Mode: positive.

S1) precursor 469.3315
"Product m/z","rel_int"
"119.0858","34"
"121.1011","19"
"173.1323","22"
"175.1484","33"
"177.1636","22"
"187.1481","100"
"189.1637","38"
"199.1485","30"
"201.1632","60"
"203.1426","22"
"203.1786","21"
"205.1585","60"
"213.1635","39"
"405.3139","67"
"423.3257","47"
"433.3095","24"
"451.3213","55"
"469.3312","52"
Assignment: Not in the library, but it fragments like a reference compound (C=C(C)C1CCC2(C(=O)O)CCC3(C)C(CCC4C5(C)CCC(=O)C(C)(C)C5C(O)CC43C)C12) offset by -2.0157 = -H2. Likely C30H44O4, observed as [M+H]+. Treat the relationship as a lead only. It comes off at 315 s.
Peak assignments: 469.3312: precursor; 451.3213: C30H43O3+ loss of H2O; 433.3095: C30H41O2+ loss of 2 H2O; 405.3139: C29H41O+ loss of CH2O2 + H2O; 213.1635: C16H21+; 205.1585: C14H21O+; 203.1786: C15H23+; 203.1426: C14H19O+; 201.1632: C15H21+; 199.1485: C15H19+; 189.1637: C14H21+; 187.1481: C14H19+; 177.1636: C13H21+; 175.1484: C13H19+; 173.1323: C13H17+; 121.1011: C9H13+; 119.0858: C9H11+

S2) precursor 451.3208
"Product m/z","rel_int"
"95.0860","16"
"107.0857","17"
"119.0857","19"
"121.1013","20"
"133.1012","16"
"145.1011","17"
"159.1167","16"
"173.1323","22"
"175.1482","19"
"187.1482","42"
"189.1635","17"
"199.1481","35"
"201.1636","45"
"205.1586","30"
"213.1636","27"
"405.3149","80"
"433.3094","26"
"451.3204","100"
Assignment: Composition C30H43O3+; not identified further. Class: Prenol lipids. Estimated probability 1.00. It comes off at 314 s.
Peak assignments: 451.3204: precursor; 433.3094: C30H41O2+ loss of H2O; 405.3149: C29H41O+ loss of CH2O2; 213.1636: C16H21+; 205.1586: C14H21O+; 201.1636: C15H21+; 199.1481: C15H19+; 189.1635: C14H21+; 187.1482: C14H19+; 175.1482: C13H19+; 173.1323: C13H17+; 159.1167: C12H15+; 145.1011: C11H13+; 133.1012: C10H13+; 121.1013: C9H13+; 119.0857: C9H11+; 107.0857: C8H11+; 95.0860: C7H11+

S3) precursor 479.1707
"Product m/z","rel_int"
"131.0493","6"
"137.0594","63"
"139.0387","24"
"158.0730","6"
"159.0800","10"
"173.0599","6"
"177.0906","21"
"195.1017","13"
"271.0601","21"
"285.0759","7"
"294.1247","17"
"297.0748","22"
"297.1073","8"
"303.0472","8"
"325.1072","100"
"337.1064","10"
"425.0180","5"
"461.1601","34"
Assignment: Ion formula probably C27H27O8+. Estimated probability 0.59. It comes off at 318 s.
Peak assignments: 461.1601: C27H25O7+ loss of H2O; 337.1064: C20H17O5+; 325.1072: C19H17O5+; 297.0748: C17H13O5+; 294.1247: C19H18O3+•; 285.0759: C16H13O5+; 271.0601: C15H11O5+; 195.1017: C11H15O3+; 177.0906: C11H13O2+; 173.0599: C11H9O2+; 159.0800: C11H11O+; 139.0387: C7H7O3+; 137.0594: C8H9O2+; 131.0493: C9H7O+

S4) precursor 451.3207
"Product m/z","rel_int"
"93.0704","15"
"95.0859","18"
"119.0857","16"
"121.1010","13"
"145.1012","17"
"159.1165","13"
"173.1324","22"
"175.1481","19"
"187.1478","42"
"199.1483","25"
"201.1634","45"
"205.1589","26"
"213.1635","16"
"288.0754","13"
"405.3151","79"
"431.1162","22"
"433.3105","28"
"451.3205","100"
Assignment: Composition C30H43O3+; not identified further. Class: Prenol lipids. Estimated probability 1.00. It comes off at 315 s.
Peak assignments: 451.3205: precursor; 433.3105: C30H41O2+ loss of H2O; 405.3151: C29H41O+ loss of CH2O2; 213.1635: C16H21+; 205.1589: C14H21O+; 201.1634: C15H21+; 199.1483: C15H19+; 187.1478: C14H19+; 175.1481: C13H19+; 173.1324: C13H17+; 159.1165: C12H15+; 145.1012: C11H13+; 121.1010: C9H13+; 119.0857: C9H11+; 95.0859: C7H11+; 93.0704: C7H9+

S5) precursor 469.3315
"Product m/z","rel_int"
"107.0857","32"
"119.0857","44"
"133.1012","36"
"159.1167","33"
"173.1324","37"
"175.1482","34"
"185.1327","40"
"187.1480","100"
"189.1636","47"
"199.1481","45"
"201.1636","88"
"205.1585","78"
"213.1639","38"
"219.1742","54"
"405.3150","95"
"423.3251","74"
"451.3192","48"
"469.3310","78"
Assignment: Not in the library, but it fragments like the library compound (C=C(C)C1CCC2(C(=O)O)CCC3(C)C(CCC4C5(C)CCC(=O)C(C)(C)C5C(O)CC43C)C12) offset by -2.0157 = -H2. Formula C30H44O4, [M+H]+. The link is tentative. It comes off at 314 s.
Peak assignments: 469.3310: precursor; 451.3192: C30H43O3+ loss of H2O; 405.3150: C29H41O+ loss of CH2O2 + H2O; 219.1742: C15H23O+; 213.1639: C16H21+; 205.1585: C14H21O+; 201.1636: C15H21+; 199.1481: C15H19+; 189.1636: C14H21+; 187.1480: C14H19+; 185.1327: C14H17+; 175.1482: C13H19+; 173.1324: C13H17+; 159.1167: C12H15+; 133.1012: C10H13+; 119.0857: C9H11+; 107.0857: C8H11+

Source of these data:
Source: Vitex agnus-castus
MS platform: Orbitrap Fusion
Study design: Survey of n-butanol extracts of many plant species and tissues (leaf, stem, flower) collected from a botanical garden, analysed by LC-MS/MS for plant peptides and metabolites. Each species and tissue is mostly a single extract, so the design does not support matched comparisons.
Setting: botanical garden, adult live plants
Material: stem
Title: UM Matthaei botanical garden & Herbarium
